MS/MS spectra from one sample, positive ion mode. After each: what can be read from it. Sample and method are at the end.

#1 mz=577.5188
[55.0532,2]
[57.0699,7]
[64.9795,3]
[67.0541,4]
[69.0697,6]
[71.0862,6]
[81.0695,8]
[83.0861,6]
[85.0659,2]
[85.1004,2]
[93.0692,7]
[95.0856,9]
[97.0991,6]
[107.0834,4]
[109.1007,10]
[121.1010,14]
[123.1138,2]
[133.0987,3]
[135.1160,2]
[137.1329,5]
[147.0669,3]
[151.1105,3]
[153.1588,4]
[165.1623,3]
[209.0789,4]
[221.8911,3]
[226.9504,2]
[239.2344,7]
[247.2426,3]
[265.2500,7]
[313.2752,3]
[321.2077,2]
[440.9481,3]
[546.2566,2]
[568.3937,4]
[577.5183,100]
Composition C37H69O4+; not identified further.
Fragment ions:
55.0532 C4H7+
57.0699 C4H9+
67.0541 C5H7+
69.0697 C5H9+
71.0862 C5H11+
81.0695 C6H9+
83.0861 C6H11+
85.1004 C6H13+
93.0692 C7H9+
95.0856 C7H11+
109.1007 C8H13+
121.1010 C9H13+
135.1160 C10H15+
137.1329 C10H17+
151.1105 C10H15O+
577.5183 C37H69O4+ precursor

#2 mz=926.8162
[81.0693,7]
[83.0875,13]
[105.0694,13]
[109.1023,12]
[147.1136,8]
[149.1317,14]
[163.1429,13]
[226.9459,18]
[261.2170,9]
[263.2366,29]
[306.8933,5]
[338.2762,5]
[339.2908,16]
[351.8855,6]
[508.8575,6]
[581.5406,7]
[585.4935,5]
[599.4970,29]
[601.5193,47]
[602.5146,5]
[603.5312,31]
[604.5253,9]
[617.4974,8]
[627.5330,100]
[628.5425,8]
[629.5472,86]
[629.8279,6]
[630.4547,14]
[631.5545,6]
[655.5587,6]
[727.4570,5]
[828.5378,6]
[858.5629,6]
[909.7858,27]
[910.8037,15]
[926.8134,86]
Level 3: TG 56:5 | C59H104O6 | [M+NH4]+.
Fragment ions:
81.0693 C6H9+
105.0694 C8H9+
149.1317 C11H17+
263.2366 C18H31O+
339.2908 C24H37N+•
601.5193 C39H69O4+
602.5146 C38H68NO4+
603.5312 C39H71O4+
627.5330 C41H71O4+
629.5472 C41H73O4+
909.7858 C59H105O6+ (loss of NH3)
926.8134 C59H108NO6+ precursor

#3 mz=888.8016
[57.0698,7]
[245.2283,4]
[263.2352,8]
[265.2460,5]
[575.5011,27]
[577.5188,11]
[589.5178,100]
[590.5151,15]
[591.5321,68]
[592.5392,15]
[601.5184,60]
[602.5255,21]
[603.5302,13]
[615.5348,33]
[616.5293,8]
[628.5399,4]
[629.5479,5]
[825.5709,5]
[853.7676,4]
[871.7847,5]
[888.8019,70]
triacylglycerol; TG 53:3; C56H102O6; [M+NH4]+. Sum composition; the individual chains are not resolved.
Fragment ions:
57.0698 C4H9+
575.5011 C37H67O4+
577.5188 C37H69O4+
589.5178 C38H69O4+
590.5151 C37H68NO4+
591.5321 C38H71O4+
601.5184 C39H69O4+
602.5255 C39H70O4+•
615.5348 C40H71O4+
616.5293 C39H70NO4+
629.5479 C41H73O4+
888.8019 C56H106NO6+ precursor

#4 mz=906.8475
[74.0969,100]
Composition C57H112NO6+; not identified further.

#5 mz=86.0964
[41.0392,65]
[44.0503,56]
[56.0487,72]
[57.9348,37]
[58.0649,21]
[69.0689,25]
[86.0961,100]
Likely formula C5H11N ([M+H]+, ion C5H12N+).
Ranked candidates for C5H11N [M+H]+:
Piperidine, C1CCNCC1 21%
Cyclopentylamine, NC1CCCC1 10%
not listed 69%
Fragment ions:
41.0392 C3H5+ (loss of C2H7N)
44.0503 C2H6N+ (loss of C3H6)
56.0487 C3H6N+ (loss of C2H6)
58.0649 C3H8N+ (loss of C2H4)
69.0689 C5H9+ (loss of NH3)
86.0961 C5H12N+ precursor

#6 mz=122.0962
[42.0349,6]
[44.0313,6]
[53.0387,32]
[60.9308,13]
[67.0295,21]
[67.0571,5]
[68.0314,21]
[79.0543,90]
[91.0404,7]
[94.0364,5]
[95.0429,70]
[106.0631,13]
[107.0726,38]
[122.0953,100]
Likely formula C8H11N ([M+H]+, ion C8H12N+).
Ranked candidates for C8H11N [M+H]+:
2,4,6-Trimethylpyridine, Cc1cc(C)nc(C)c1 43%
2,3,6-trimethylpyridine, Cc1ccc(C)c(C)n1 7%
not listed 50%
Fragment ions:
53.0387 C4H5+ (loss of C4H7N)
79.0543 C6H7+ (loss of C2H5N)
107.0726 C7H9N+•
122.0953 C8H12N+ precursor

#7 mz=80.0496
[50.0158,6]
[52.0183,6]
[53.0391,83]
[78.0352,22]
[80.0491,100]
Composition C5H6N+; not identified further.
Fragment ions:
52.0183 C3H2N+ (loss of C2H4)
53.0391 C4H5+ (loss of HCN)
80.0491 C5H6N+ precursor

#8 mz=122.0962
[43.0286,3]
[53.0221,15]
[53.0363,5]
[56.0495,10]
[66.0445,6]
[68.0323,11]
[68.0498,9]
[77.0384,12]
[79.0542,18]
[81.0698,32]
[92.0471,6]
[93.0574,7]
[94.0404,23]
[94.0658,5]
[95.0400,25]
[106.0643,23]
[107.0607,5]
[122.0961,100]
Composition C8H12N+; not identified further.
Fragment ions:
56.0495 C3H6N+ (loss of C5H6)
68.0498 C4H6N+ (loss of C4H6)
77.0384 C6H5+ (loss of C2H7N)
79.0542 C6H7+ (loss of C2H5N)
81.0698 C6H9+ (loss of C2H3N)
93.0574 C6H7N+•
94.0658 C6H8N+ (loss of C2H4)
106.0643 C7H8N+ (loss of CH4)
122.0961 C8H12N+ precursor

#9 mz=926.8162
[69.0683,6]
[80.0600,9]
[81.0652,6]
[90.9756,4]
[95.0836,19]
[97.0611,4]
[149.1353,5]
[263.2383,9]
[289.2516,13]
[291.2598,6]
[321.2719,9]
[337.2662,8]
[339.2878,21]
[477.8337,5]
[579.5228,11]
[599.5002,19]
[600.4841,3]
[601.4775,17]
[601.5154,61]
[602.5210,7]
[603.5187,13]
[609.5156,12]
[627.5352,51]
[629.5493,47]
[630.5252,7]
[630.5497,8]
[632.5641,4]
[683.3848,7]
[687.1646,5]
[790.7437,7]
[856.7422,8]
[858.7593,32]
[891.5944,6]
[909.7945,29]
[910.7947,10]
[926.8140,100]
Composition C59H108NO6+; not identified further.
Fragment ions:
289.2516 C20H33O+
339.2878 C21H39O3+
599.5002 C39H67O4+
601.5154 C39H69O4+
627.5352 C41H71O4+
629.5493 C41H73O4+
790.7437 C54H96NO2+
910.7947 C59H106O6+•
926.8140 C59H108NO6+ precursor

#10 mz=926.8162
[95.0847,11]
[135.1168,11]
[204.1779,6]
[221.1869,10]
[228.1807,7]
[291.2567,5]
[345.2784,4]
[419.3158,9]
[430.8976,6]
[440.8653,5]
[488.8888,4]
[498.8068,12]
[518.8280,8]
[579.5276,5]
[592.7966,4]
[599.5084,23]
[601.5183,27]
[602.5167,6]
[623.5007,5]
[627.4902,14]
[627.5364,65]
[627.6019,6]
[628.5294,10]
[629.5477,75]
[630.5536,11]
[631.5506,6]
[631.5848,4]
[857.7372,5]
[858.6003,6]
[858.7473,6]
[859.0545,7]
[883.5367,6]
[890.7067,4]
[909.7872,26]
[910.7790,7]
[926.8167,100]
Composition C59H108NO6+; not identified further.
Fragment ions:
95.0847 C7H11+
135.1168 C10H15+
345.2784 C23H37O2+
419.3158 C26H43O4+
601.5183 C39H69O4+
628.5294 C40H70NO4+
629.5477 C41H73O4+
631.5848 C38H79O6+
909.7872 C59H105O6+ (loss of NH3)
926.8167 C59H108NO6+ precursor

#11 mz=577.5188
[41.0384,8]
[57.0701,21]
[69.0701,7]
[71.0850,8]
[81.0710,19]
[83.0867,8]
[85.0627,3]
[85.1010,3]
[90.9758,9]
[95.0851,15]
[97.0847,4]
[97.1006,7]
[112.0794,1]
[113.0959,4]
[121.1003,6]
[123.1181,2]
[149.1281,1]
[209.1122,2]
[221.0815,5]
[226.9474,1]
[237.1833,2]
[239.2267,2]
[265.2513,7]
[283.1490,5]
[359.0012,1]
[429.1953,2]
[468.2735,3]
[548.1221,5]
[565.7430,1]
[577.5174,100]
Composition C37H69O4+; not identified further. Class: Glycerolipids.
Fragment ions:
41.0384 C3H5+
57.0701 C4H9+
69.0701 C5H9+
71.0850 C5H11+
85.1010 C6H13+
95.0851 C7H11+
97.1006 C7H13+
113.0959 C7H13O+
121.1003 C9H13+
265.2513 C18H33O+
577.5174 C37H69O4+ precursor

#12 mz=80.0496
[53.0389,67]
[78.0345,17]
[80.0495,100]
Composition C5H6N+; not identified further.
Fragment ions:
53.0389 C4H5+ (loss of HCN)
80.0495 C5H6N+ precursor

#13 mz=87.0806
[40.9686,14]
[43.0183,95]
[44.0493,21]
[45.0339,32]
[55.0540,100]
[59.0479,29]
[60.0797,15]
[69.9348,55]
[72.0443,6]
Likely formula C5H10O ([M+H]+, ion C5H11O+).
Ranked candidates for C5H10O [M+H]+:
2-Pentanone, CCCC(C)=O 10%
PRENOL, CC(C)=CCO 5%
2-penten-1-ol, CCC=CCO 4%
not listed 81%
Fragment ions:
43.0183 C2H3O+ (loss of C3H8)
45.0339 C2H5O+ (loss of C3H6)
55.0540 C4H7+ (loss of CH4O)

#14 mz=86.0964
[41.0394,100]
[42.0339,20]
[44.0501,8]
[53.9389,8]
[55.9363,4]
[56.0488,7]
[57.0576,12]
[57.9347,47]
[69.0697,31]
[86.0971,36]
Likely formula C5H11N ([M+H]+, ion C5H12N+).
Ranked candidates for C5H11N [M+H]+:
Piperidine, C1CCNCC1 21%
Cyclopentylamine, NC1CCCC1 10%
not listed 69%
Fragment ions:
41.0394 C3H5+ (loss of C2H7N)
42.0339 C2H4N+ (loss of C3H8)
44.0501 C2H6N+ (loss of C3H6)
56.0488 C3H6N+ (loss of C2H6)
69.0697 C5H9+ (loss of NH3)
86.0971 C5H12N+ precursor

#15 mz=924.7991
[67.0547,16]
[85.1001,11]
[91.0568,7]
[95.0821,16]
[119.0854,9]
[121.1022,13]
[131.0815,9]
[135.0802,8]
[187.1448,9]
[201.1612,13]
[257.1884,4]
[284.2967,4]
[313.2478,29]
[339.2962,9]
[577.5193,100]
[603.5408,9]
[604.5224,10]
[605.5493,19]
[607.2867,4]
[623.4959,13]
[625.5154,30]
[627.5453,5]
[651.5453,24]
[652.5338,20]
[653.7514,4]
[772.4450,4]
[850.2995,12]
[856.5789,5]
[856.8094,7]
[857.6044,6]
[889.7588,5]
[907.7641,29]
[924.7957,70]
Likely formula C59H102O6 ([M+NH4]+, ion C59H106NO6+). Class: Glycerolipids.
Fragment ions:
67.0547 C5H7+
85.1001 C6H13+
119.0854 C9H11+
135.0802 C9H11O+
257.1884 C18H25O+
577.5193 C37H69O4+
604.5224 C42H68O2+•
605.5493 C39H73O4+
625.5154 C41H69O4+
889.7588 C59H101O5+ (loss of H2O + NH3)
924.7957 C59H106NO6+ precursor

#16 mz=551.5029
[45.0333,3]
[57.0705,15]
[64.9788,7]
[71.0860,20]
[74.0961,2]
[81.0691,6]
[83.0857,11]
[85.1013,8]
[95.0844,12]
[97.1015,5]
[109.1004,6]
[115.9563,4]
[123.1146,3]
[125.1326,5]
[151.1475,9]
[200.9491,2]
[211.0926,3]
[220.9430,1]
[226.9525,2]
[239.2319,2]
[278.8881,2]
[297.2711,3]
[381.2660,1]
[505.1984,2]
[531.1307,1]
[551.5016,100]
Composition C35H67O4+; not identified further.
Fragment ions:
45.0333 C2H5O+
57.0705 C4H9+
71.0860 C5H11+
81.0691 C6H9+
83.0857 C6H11+
85.1013 C6H13+
95.0844 C7H11+
97.1015 C7H13+
109.1004 C8H13+
125.1326 C9H17+
151.1475 C11H19+
551.5016 C35H67O4+ precursor

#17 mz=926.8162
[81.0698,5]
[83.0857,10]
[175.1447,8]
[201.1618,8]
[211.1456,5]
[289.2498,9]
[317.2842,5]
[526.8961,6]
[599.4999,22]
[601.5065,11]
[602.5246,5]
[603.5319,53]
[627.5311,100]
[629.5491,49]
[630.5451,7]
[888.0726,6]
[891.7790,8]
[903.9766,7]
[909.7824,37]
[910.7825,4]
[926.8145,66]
Level 3: TG 56:5 | C59H104O6 | [M+NH4]+.
Fragment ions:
81.0698 C6H9+
83.0857 C6H11+
317.2842 C22H37O+
599.4999 C39H67O4+
601.5065 C38H67NO4+•
603.5319 C39H71O4+
627.5311 C41H71O4+
629.5491 C41H73O4+
630.5451 C40H72NO4+
891.7790 C59H103O5+ (loss of H2O + NH3)
910.7825 C58H104NO6+ (loss of CH4)
926.8145 C59H108NO6+ precursor

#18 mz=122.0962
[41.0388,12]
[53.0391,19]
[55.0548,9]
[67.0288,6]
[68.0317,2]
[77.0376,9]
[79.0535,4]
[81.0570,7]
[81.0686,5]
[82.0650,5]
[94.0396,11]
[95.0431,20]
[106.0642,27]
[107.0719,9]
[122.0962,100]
Composition C8H12N+; not identified further.
Fragment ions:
41.0388 C3H5+ (loss of C5H7N)
53.0391 C4H5+ (loss of C4H7N)
55.0548 C4H7+ (loss of C4H5N)
77.0376 C6H5+ (loss of C2H7N)
79.0535 C6H7+ (loss of C2H5N)
82.0650 C5H8N+ (loss of C3H4)
106.0642 C7H8N+ (loss of CH4)
107.0719 C7H9N+•
122.0962 C8H12N+ precursor

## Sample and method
Sample origin: Homo sapiens
MS platform: 6545 Q-TOF LC/MS
Data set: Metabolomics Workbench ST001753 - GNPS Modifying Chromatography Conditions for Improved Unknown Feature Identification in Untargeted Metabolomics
